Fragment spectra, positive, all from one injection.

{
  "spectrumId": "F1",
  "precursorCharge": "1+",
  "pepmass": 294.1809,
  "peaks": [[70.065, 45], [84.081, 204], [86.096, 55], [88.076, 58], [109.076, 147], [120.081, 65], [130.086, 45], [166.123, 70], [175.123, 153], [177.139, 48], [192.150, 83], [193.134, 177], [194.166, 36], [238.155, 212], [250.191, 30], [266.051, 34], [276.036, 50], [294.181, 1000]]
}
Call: Tentative composition C15H24N3O3+. Retention time: 120 s.

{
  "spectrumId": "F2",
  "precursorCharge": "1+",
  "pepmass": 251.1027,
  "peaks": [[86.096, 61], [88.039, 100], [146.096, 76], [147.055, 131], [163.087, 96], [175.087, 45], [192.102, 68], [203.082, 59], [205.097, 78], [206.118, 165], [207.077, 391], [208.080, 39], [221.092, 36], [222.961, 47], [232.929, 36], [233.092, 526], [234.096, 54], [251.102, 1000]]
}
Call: Composition C12H15N2O4+; not identified further. Retention time: 116 s.

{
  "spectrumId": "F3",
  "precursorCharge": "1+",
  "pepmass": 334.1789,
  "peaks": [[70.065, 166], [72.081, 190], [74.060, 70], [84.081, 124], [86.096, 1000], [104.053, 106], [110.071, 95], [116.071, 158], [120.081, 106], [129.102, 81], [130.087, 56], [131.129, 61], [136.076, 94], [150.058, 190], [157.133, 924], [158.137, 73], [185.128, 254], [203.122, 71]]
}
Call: Ion C14H28N3O4S+, likely [M+H]+ of C14H27N3O4S; structure open. Retention time: 124 s.
Structure candidates for C14H27N3O4S [M+H]+, most likely first: Ala-Ile-Met, CCC(C)C(NC(=O)C(C)N)C(=O)NC(CCSC)C(=O)O (0.30); Ala-Leu-Met, CSCCC(NC(=O)C(CC(C)C)NC(=O)C(C)N)C(=O)O (0.08); other (0.62)

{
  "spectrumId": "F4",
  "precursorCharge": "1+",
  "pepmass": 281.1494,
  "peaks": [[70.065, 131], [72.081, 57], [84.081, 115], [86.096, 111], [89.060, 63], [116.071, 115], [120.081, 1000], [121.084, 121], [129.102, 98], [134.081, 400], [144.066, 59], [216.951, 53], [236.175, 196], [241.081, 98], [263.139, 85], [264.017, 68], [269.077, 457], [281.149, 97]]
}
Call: Ion C14H21N2O4+, likely [M+H]+ of C14H20N2O4; structure open. Likely class: Carboxylic acids and derivatives. Retention time: 122 s.
Structure candidates for C14H20N2O4 [M+H]+, most likely first: COC(=O)C(NC(=O)C(N)Cc1ccccc1)C(C)O (in silico) (0.21); other (0.79)

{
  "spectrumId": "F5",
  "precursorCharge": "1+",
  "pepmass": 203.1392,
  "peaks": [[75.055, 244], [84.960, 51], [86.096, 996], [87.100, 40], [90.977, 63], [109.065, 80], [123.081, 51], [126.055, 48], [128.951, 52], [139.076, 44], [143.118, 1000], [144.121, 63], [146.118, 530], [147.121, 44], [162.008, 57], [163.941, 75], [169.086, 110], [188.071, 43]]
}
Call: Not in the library, but it fragments like Gly-Leu (CC(C)CC(NC(=O)CN)C(=O)O) offset by +14.0157 = +CH2. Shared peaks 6, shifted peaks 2. So [M+H]+ of C9H18N2O3. The scaffold is a hypothesis. Retention time: 114 s.

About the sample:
Species: Homo sapiens
Acquired on: Q Exactive
Preparation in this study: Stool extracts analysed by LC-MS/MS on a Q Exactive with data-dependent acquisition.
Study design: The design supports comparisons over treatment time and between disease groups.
Material: feces
Time: week 6
Clinical group: inflammatory bowel disease
Project: Untargeted Metabolomics Samples UCSD
